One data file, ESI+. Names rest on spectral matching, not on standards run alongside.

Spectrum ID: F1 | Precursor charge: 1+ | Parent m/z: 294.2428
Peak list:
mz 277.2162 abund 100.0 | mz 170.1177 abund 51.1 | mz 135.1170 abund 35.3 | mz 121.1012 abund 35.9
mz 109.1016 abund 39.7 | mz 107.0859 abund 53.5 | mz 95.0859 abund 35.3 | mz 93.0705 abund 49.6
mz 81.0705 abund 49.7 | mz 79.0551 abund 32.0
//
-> The ion is C18H32NO2+. Confidence 0.93. Retention 6.7 min.
Peak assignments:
79.0551 C6H7+
81.0705 C6H9+
93.0705 C7H9+
95.0859 C7H11+
107.0859 C8H11+
109.1016 C8H13+
121.1012 C9H13+
135.1170 C10H15+
170.1177 C9H16NO2+
277.2162 C18H29O2+ loss of NH3

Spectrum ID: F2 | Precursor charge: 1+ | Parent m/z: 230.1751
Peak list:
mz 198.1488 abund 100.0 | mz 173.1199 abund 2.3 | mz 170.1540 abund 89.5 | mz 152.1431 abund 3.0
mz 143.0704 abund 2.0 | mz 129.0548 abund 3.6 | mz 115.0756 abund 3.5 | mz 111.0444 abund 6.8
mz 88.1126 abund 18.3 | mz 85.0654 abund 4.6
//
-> Ion C12H24NO3+, likely [M+H]+ of C12H23NO3; structure open. Confidence 1.00. Retention 7.1 min.
Peak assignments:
85.0654 C5H9O+
88.1126 C5H14N+
111.0444 C6H7O2+
170.1540 C10H20NO+ loss of C2H4O2
198.1488 C11H20NO2+ loss of CH4O

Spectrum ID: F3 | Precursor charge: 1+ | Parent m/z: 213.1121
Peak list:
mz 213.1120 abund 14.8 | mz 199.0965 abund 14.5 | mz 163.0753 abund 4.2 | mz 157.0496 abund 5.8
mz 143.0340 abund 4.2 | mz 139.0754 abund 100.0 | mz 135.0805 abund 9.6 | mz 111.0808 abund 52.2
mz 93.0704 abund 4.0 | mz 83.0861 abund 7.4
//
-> The ion is C11H17O4+. Confidence 0.99. Retention 6.6 min.
Peak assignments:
83.0861 C6H11+
111.0808 C7H11O+
135.0805 C9H11O+ loss of C2H6O3
139.0754 C8H11O2+ loss of C3H6O2
143.0340 C6H7O4+ loss of C5H10
157.0496 C7H9O4+ loss of C4H8
163.0753 C10H11O2+ loss of CH6O2
199.0965 C10H15O4+ loss of CH2
213.1120 precursor

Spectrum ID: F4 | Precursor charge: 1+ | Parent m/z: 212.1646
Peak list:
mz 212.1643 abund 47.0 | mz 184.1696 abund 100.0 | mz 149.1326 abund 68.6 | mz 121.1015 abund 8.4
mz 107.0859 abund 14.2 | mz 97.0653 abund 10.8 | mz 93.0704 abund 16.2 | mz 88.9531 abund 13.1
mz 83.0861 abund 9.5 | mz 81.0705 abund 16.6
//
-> The ion is C12H22NO2+. Confidence 1.00. Retention 6.3 min.
Peak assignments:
81.0705 C6H9+
83.0861 C6H11+
93.0704 C7H9+
97.0653 C6H9O+
107.0859 C8H11+
121.1015 C9H13+ loss of C3H9NO2
149.1326 C11H17+ loss of CH5NO2
184.1696 C11H22NO+ loss of CO
212.1643 precursor

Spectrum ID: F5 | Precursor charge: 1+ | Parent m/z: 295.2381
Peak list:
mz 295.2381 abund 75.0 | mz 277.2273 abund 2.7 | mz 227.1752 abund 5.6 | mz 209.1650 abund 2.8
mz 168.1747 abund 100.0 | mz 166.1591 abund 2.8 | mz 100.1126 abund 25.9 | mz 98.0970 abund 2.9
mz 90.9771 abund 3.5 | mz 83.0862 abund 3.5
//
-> The ion is C17H31N2O2+. Confidence 0.97. Retention 6.7 min.
Peak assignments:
100.1126 C6H14N+
168.1747 C11H22N+
227.1752 C12H23N2O2+ loss of C5H8
295.2381 precursor

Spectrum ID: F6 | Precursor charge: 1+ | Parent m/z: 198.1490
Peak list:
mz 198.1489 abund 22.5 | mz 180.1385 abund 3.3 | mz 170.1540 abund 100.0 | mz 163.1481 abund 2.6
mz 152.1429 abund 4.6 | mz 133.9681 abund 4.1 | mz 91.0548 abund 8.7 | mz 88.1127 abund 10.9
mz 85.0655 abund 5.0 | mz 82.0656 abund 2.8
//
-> The ion is C11H20NO2+. May be an in-source fragment. Confidence 1.00. Retention 7.0 min.
Peak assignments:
85.0655 C5H9O+
88.1127 C5H14N+
91.0548 C7H7+
152.1429 C10H18N+ loss of CH2O2
170.1540 C10H20NO+ loss of CO
198.1489 precursor

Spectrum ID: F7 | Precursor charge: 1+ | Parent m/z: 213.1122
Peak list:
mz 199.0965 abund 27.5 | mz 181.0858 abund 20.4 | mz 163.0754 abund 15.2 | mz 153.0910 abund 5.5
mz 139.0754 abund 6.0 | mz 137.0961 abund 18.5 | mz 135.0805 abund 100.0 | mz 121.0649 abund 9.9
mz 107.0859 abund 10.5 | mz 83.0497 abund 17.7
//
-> The ion is C11H17O4+. Confidence 1.00. Retention 6.3 min.
Peak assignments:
83.0497 C5H7O+
107.0859 C8H11+
121.0649 C8H9O+ loss of C3H8O3
135.0805 C9H11O+ loss of C2H6O3
137.0961 C9H13O+ loss of C2H4O3
139.0754 C8H11O2+ loss of C3H6O2
153.0910 C9H13O2+ loss of C2H4O2
163.0754 C10H11O2+ loss of CH6O2
181.0858 C10H13O3+ loss of CH4O
199.0965 C10H15O4+ loss of CH2

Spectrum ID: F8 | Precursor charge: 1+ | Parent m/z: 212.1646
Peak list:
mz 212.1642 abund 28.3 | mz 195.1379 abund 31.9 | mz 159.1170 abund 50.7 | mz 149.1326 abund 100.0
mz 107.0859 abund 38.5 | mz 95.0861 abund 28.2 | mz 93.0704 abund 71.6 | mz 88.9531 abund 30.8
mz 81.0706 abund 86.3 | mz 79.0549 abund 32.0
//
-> The ion is C12H22NO2+. Confidence 1.00. Retention 6.7 min.
Peak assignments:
79.0549 C6H7+
81.0706 C6H9+
93.0704 C7H9+
95.0861 C7H11+
107.0859 C8H11+
149.1326 C11H17+ loss of CH5NO2
159.1170 C12H15+ loss of 2 H2O + NH3
195.1379 C12H19O2+ loss of NH3
212.1642 precursor

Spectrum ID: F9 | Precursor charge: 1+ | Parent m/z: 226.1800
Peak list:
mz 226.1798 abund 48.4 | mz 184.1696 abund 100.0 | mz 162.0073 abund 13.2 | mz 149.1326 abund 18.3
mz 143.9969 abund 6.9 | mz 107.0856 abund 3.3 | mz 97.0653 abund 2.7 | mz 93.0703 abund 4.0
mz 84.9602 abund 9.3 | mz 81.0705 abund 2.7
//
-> The ion is C13H24NO2+. Confidence 1.00. Retention 6.6 min.
Chance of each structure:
11-acetamidoundecanoic acid, CC(=O)NCCCCCCCCCCC(=O)O as [M+H-H2O]+: 0.42
1-acetyl-azacyclododecan-2-one, CC(=O)N1CCCCCCCCCCC1=O as [M+H]+: 0.04
none of these: 0.54
Peak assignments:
93.0703 C7H9+
149.1326 C11H17+ loss of C2H7NO2
184.1696 C11H22NO+ loss of C2H2O
226.1798 precursor

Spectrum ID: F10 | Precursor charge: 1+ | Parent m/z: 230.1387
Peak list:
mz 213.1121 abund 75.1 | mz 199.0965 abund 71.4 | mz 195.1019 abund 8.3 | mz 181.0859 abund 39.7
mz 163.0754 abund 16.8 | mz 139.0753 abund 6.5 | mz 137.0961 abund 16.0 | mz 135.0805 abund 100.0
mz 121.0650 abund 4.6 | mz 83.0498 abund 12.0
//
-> The ion is C11H20NO4+. Confidence 1.00. Retention 6.4 min.
Peak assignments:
83.0498 C5H7O+
121.0650 C8H9O+
135.0805 C9H11O+ loss of C2H9NO3
137.0961 C9H13O+ loss of C2H7NO3
139.0753 C8H11O2+ loss of C3H9NO2
163.0754 C10H11O2+ loss of CH9NO2
181.0859 C10H13O3+ loss of CH7NO
195.1019 C11H15O3+ loss of H2O + NH3
199.0965 C10H15O4+ loss of CH5N
213.1121 C11H17O4+ loss of NH3

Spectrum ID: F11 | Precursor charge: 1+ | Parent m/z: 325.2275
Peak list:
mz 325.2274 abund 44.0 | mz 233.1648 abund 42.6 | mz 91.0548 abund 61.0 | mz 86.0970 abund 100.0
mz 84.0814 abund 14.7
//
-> Putatively Denatonium (C21H29N2O, [M]+): CC[N+](CC)(CC(=O)Nc1c(C)cccc1C)Cc1ccccc1. Retention 6.7 min.
Peak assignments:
84.0814 C5H10N+
86.0970 C5H12N+
91.0548 C7H7+ benzyl/tropylium
233.1648 C14H21N2O+ loss of C7H8
325.2274 precursor

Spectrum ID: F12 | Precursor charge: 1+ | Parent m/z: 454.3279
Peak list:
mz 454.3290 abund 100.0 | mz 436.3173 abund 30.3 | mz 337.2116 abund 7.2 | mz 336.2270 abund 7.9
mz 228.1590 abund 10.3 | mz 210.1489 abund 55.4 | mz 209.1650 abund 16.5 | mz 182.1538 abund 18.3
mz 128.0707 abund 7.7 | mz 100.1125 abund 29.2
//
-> Ion C24H44N3O5+, likely [M+H]+ of C24H43N3O5; structure open. Confidence 0.91. Retention 6.0 min.
Peak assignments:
100.1125 C6H14N+
128.0707 C6H10NO2+
182.1538 C11H20NO+
209.1650 C12H21N2O+
210.1489 C12H20NO2+
436.3173 C24H42N3O4+ loss of H2O
454.3290 precursor

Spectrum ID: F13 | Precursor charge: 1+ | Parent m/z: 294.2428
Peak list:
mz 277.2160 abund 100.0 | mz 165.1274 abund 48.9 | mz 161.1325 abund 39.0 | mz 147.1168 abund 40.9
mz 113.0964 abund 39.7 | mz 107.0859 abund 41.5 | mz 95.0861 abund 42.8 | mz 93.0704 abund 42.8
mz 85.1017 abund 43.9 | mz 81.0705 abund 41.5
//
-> The ion is C18H32NO2+. Confidence 1.00. Retention 6.5 min.
Peak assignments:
81.0705 C6H9+
85.1017 C6H13+
93.0704 C7H9+
95.0861 C7H11+
107.0859 C8H11+
113.0964 C7H13O+
147.1168 C11H15+
161.1325 C12H17+
165.1274 C11H17O+
277.2160 C18H29O2+ loss of NH3

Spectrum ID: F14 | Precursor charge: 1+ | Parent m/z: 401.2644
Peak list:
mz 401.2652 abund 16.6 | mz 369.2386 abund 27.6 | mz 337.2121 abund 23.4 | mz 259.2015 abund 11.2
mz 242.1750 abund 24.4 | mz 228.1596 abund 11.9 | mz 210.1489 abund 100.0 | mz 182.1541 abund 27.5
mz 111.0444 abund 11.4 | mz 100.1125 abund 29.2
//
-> Ion C20H37N2O6+, likely [M+H]+ of C20H36N2O6; structure open. Confidence 1.00. Retention 6.6 min.
Chance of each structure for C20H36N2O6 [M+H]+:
COC(=O)CCCCC(=O)NCCCCCCNC(=O)CCCCC(=O)OC: 0.24
O=C(O)CCCCCC(=O)NCCCCCCNC(=O)CCCCCC(=O)O: 0.03
none of these: 0.73
Peak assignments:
100.1125 C6H14N+
111.0444 C6H7O2+
182.1541 C11H20NO+
210.1489 C12H20NO2+
228.1596 C12H22NO3+
242.1750 C13H24NO3+
259.2015 C13H27N2O3+
337.2121 C18H29N2O4+ loss of C2H8O2
369.2386 C19H33N2O5+ loss of CH4O
401.2652 precursor

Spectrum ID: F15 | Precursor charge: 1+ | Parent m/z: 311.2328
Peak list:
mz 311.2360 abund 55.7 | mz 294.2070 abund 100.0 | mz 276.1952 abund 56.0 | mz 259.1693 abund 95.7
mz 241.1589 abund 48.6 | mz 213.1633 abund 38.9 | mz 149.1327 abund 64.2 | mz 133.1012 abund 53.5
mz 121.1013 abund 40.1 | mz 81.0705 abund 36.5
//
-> Not annotated. Retention 6.3 min.

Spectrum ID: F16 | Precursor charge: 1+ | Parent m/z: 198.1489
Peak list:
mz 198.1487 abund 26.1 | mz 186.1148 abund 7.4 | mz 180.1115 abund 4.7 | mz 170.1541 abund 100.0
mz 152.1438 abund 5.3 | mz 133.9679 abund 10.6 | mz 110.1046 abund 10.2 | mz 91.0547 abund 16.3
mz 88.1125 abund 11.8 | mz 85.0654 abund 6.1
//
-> The ion is C11H20NO2+. May be an in-source fragment. Confidence 1.00. Retention 7.1 min.
Peak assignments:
85.0654 C5H9O+
88.1125 C5H14N+
91.0547 C7H7+
152.1438 C10H18N+ loss of CH2O2
170.1541 C10H20NO+ loss of CO
198.1487 precursor

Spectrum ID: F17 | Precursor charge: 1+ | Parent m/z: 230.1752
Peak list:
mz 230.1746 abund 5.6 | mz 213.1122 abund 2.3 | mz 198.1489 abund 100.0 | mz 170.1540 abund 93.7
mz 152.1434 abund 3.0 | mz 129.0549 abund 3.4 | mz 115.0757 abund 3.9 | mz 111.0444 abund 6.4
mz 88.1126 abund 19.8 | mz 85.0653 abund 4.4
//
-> Ion C12H24NO3+, likely [M+H]+ of C12H23NO3; structure open. Confidence 1.00. Retention 7.0 min.
Peak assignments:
85.0653 C5H9O+
88.1126 C5H14N+
111.0444 C6H7O2+
170.1540 C10H20NO+ loss of C2H4O2
198.1489 C11H20NO2+ loss of CH4O
230.1746 precursor

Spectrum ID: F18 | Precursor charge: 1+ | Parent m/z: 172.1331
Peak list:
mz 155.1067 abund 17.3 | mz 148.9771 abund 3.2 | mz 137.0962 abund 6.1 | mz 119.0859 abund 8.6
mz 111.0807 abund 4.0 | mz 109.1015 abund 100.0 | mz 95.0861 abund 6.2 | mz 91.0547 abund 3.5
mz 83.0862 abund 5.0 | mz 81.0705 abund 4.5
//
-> The ion is C9H18NO2+. Confidence 1.00. Retention 6.6 min.
Peak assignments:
81.0705 C6H9+ loss of C3H9NO2
83.0862 C6H11+ loss of C3H7NO2
95.0861 C7H11+ loss of C2H7NO2
109.1015 C8H13+ loss of CH5NO2
111.0807 C7H11O+ loss of C2H7NO
119.0859 C9H11+ loss of 2 H2O + NH3
137.0962 C9H13O+ loss of H2O + NH3
155.1067 C9H15O2+ loss of NH3

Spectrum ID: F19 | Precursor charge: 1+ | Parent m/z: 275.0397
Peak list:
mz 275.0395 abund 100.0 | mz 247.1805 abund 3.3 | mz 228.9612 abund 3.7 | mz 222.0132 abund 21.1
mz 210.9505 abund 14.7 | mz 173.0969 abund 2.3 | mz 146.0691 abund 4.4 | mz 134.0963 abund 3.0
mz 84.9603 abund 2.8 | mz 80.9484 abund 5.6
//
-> No annotation. Retention 6.4 min.

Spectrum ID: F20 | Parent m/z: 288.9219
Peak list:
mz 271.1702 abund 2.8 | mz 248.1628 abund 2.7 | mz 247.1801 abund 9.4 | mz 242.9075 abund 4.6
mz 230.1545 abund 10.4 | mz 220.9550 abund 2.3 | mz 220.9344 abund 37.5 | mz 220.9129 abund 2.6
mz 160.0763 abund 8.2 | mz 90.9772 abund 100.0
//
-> Unassigned. Retention 6.5 min.

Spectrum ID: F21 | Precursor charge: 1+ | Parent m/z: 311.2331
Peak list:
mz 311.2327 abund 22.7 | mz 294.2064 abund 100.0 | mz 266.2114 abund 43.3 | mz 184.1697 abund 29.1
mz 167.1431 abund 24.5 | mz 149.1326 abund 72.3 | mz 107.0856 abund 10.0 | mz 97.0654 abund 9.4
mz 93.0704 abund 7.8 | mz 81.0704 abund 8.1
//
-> Tentative composition C17H31N2O3+. Confidence 0.82. Retention 6.1 min.
Peak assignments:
81.0704 C6H9+
93.0704 C7H9+
97.0654 C6H9O+
107.0856 C8H11+
149.1326 C11H17+
167.1431 C11H19O+
184.1697 C11H22NO+
266.2114 C16H28NO2+ loss of CH3NO
294.2064 C17H28NO3+ loss of NH3
311.2327 precursor

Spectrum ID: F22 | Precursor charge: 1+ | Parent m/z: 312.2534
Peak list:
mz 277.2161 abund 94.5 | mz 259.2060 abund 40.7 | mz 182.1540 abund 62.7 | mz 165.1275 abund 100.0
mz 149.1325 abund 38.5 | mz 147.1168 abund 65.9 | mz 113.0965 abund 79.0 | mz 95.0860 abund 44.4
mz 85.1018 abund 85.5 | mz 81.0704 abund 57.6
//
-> The ion is C18H34NO3+. Confidence 1.00. Retention 6.5 min.
Peak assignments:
81.0704 C6H9+
85.1018 C6H13+
95.0860 C7H11+
113.0965 C7H13O+
147.1168 C11H15+
149.1325 C11H17+
165.1275 C11H17O+
182.1540 C11H20NO+
259.2060 C18H27O+ loss of 2 H2O + NH3
277.2161 C18H29O2+ loss of H2O + NH3

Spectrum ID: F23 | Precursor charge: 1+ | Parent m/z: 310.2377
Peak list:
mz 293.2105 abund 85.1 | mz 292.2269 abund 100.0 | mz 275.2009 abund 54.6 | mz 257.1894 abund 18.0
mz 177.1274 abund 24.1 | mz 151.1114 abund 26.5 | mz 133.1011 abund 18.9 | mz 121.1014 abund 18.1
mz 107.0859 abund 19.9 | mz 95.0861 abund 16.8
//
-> The ion is C18H32NO3+. Confidence 1.00. Retention 7.1 min.
Peak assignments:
95.0861 C7H11+
107.0859 C8H11+
121.1014 C9H13+
133.1011 C10H13+
151.1114 C10H15O+
177.1274 C12H17O+
275.2009 C18H27O2+ loss of H2O + NH3
292.2269 C18H30NO2+ loss of H2O

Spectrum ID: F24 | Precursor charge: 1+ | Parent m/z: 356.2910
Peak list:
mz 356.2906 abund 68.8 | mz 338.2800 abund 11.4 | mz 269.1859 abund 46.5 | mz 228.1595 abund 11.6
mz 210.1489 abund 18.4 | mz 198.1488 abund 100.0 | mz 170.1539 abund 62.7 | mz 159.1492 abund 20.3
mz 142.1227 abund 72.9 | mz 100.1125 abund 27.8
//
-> Ion C19H38N3O3+, likely [M+H]+ of C19H37N3O3; structure open. Confidence 0.97. Retention 6.0 min.
Peak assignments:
100.1125 C6H14N+
142.1227 C8H16NO+
159.1492 C8H19N2O+
170.1539 C10H20NO+
198.1488 C11H20NO2+
210.1489 C12H20NO2+
228.1595 C12H22NO3+
269.1859 C14H25N2O3+ loss of C5H13N
338.2800 C19H36N3O2+ loss of H2O
356.2906 precursor

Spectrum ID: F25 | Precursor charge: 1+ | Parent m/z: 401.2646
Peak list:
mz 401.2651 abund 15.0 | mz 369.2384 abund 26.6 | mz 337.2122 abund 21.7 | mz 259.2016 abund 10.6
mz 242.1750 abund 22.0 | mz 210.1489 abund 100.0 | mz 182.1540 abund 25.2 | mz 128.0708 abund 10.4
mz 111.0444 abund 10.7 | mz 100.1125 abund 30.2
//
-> Ion C20H37N2O6+, likely [M+H]+ of C20H36N2O6; structure open. Confidence 1.00. Retention 6.5 min.
Chance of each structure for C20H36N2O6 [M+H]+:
COC(=O)CCCCC(=O)NCCCCCCNC(=O)CCCCC(=O)OC: 0.24
O=C(O)CCCCCC(=O)NCCCCCCNC(=O)CCCCCC(=O)O: 0.03
none of these: 0.73
Peak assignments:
100.1125 C6H14N+
111.0444 C6H7O2+
128.0708 C6H10NO2+
182.1540 C11H20NO+
210.1489 C12H20NO2+
242.1750 C13H24NO3+
259.2016 C13H27N2O3+
337.2122 C18H29N2O4+ loss of C2H8O2
369.2384 C19H33N2O5+ loss of CH4O
401.2651 precursor

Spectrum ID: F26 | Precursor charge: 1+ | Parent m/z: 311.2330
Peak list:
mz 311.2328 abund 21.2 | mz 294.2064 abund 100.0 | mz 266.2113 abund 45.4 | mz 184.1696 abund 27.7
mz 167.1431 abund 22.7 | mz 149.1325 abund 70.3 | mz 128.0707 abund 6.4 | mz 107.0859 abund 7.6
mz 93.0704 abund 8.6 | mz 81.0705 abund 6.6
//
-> Tentative composition C17H31N2O3+. Confidence 0.82. Retention 6.1 min.
Peak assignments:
81.0705 C6H9+
93.0704 C7H9+
107.0859 C8H11+
128.0707 C6H10NO2+
149.1325 C11H17+
167.1431 C11H19O+
184.1696 C11H22NO+
266.2113 C16H28NO2+ loss of CH3NO
294.2064 C17H28NO3+ loss of NH3
311.2328 precursor

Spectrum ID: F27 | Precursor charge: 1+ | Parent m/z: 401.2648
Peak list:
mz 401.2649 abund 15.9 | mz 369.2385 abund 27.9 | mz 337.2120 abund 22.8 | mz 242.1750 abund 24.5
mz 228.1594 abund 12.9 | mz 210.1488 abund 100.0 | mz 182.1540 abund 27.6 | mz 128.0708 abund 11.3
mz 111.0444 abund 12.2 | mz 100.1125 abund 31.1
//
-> The ion is C20H37N2O6+. Confidence 1.00. Retention 6.4 min.
Peak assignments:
100.1125 C6H14N+
111.0444 C6H7O2+
128.0708 C6H10NO2+
182.1540 C11H20NO+
210.1488 C12H20NO2+
228.1594 C12H22NO3+
242.1750 C13H24NO3+
337.2120 C18H29N2O4+ loss of C2H8O2
369.2385 C19H33N2O5+ loss of CH4O
401.2649 precursor

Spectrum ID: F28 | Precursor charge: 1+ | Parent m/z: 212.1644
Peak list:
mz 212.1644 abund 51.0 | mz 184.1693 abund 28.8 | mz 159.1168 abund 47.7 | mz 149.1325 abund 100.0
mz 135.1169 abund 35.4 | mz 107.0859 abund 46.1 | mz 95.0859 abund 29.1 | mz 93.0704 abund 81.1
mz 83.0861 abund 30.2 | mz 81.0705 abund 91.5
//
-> The ion is C12H22NO2+. Confidence 1.00. Retention 6.6 min.
Peak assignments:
81.0705 C6H9+
83.0861 C6H11+
93.0704 C7H9+
95.0859 C7H11+
107.0859 C8H11+
135.1169 C10H15+ loss of C2H7NO2
149.1325 C11H17+ loss of CH5NO2
159.1168 C12H15+ loss of 2 H2O + NH3
184.1693 C11H22NO+ loss of CO
212.1644 precursor

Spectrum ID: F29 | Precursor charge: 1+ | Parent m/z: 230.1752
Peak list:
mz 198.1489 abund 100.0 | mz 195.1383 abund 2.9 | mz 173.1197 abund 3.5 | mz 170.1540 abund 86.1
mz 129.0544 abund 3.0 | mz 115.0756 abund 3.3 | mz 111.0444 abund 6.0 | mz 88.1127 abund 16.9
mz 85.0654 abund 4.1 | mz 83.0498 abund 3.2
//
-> Ion C12H24NO3+, likely [M+H]+ of C12H23NO3; structure open. Confidence 1.00. Retention 7.2 min.
Peak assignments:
85.0654 C5H9O+
88.1127 C5H14N+
111.0444 C6H7O2+
170.1540 C10H20NO+ loss of C2H4O2
198.1489 C11H20NO2+ loss of CH4O

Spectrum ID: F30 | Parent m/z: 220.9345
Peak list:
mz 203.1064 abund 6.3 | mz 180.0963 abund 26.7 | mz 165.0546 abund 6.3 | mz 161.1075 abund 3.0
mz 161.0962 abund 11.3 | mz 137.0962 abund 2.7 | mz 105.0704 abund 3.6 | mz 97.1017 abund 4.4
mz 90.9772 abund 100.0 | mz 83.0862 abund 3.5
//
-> No annotation. Retention 6.5 min.

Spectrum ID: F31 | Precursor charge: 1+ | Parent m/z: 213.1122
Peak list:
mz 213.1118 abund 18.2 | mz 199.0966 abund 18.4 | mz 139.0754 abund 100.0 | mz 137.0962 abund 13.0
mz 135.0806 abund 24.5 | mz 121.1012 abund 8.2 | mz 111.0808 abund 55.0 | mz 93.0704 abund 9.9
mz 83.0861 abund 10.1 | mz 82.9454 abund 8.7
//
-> The ion is C11H17O4+. Confidence 0.99. Retention 6.8 min.
Peak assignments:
83.0861 C6H11+
93.0704 C7H9+
111.0808 C7H11O+
121.1012 C9H13+ loss of C2H4O4
135.0806 C9H11O+ loss of C2H6O3
137.0962 C9H13O+ loss of C2H4O3
139.0754 C8H11O2+ loss of C3H6O2
199.0966 C10H15O4+ loss of CH2
213.1118 precursor

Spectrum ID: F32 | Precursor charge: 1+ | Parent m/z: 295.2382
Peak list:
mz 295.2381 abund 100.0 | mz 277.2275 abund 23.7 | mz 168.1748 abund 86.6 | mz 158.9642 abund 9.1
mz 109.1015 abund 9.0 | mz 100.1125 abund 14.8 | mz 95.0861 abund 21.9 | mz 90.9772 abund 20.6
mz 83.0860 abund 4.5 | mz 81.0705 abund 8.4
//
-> C17H31N2O2+ fits the precursor and fragments; [M+H]+ of C17H30N2O2. Structure not assigned. Retention 6.9 min.
Peak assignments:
81.0705 C6H9+
83.0860 C6H11+
95.0861 C7H11+
100.1125 C6H14N+
109.1015 C8H13+
168.1748 C11H22N+
277.2275 C17H29N2O+ loss of H2O
295.2381 precursor

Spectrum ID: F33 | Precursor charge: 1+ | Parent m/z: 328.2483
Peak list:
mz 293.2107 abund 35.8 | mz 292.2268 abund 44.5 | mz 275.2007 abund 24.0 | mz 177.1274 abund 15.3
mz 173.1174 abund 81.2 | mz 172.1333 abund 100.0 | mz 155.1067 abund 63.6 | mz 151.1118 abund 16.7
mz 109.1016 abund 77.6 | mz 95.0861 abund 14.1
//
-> The ion is C18H34NO4+. Confidence 1.00. Retention 7.2 min.
Peak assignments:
95.0861 C7H11+
109.1016 C8H13+
151.1118 C10H15O+
155.1067 C9H15O2+
172.1333 C9H18NO2+
173.1174 C9H17O3+
177.1274 C12H17O+
275.2007 C18H27O2+ loss of 2 H2O + NH3
292.2268 C18H30NO2+ loss of 2 H2O

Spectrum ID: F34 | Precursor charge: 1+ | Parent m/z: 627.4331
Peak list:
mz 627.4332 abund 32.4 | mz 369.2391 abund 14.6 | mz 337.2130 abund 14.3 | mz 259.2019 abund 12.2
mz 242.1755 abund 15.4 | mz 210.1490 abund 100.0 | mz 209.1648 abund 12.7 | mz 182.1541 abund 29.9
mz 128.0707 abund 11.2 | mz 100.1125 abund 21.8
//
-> Ion C32H59N4O8+, likely [M+H]+ of C32H58N4O8; structure open. Confidence 0.99. Retention 6.8 min.
Peak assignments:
100.1125 C6H14N+
128.0707 C6H10NO2+
182.1541 C11H20NO+
209.1648 C12H21N2O+
210.1490 C12H20NO2+
242.1755 C13H24NO3+
259.2019 C13H27N2O3+
337.2130 C18H29N2O4+
369.2391 C19H33N2O5+
627.4332 precursor

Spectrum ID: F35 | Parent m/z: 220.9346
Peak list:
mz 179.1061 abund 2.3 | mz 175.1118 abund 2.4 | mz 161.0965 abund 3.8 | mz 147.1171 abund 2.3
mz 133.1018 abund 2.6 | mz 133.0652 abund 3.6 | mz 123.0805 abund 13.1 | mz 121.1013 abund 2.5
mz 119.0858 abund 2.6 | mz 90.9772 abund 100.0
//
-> Unknown. Retention 6.8 min.

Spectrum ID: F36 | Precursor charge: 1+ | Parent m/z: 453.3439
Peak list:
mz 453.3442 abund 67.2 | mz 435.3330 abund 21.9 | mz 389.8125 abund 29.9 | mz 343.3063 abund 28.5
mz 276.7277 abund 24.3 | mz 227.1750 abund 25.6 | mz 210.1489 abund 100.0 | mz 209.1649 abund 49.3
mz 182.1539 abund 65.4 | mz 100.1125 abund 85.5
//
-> The ion is C24H45N4O4+. Confidence 1.00. Retention 6.0 min.
Peak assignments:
100.1125 C6H14N+
182.1539 C11H20NO+
209.1649 C12H21N2O+
210.1489 C12H20NO2+
227.1750 C12H23N2O2+
435.3330 C24H43N4O3+ loss of H2O
453.3442 precursor

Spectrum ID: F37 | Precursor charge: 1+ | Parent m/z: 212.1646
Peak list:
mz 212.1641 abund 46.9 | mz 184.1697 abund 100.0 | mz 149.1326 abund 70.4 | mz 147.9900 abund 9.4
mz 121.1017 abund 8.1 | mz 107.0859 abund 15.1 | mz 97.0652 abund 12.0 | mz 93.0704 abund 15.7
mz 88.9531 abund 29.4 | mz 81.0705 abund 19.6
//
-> The ion is C12H22NO2+. Confidence 1.00. Retention 6.4 min.
Peak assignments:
81.0705 C6H9+
93.0704 C7H9+
97.0652 C6H9O+
107.0859 C8H11+
121.1017 C9H13+ loss of C3H9NO2
149.1326 C11H17+ loss of CH5NO2
184.1697 C11H22NO+ loss of CO
212.1641 precursor

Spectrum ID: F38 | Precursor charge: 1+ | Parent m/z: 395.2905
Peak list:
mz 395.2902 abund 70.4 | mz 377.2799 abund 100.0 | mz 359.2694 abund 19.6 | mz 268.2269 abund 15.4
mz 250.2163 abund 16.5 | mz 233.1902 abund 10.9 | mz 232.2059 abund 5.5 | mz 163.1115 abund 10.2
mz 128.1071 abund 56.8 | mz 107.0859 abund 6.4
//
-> The ion is C22H39N2O4+. Confidence 1.00. Retention 6.5 min.
Peak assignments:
107.0859 C8H11+
128.1071 C7H14NO+
163.1115 C11H15O+
232.2059 C16H26N+
233.1902 C16H25O+
250.2163 C16H28NO+
268.2269 C16H30NO2+
359.2694 C22H35N2O2+ loss of 2 H2O
377.2799 C22H37N2O3+ loss of H2O
395.2902 precursor

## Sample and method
Source given for the study: environmental samples
MS platform: Q Exactive
Preparation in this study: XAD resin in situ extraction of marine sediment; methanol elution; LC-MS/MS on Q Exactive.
Sample metadata: extract: XAD resin in situ extraction; material: marine sediment
Dataset: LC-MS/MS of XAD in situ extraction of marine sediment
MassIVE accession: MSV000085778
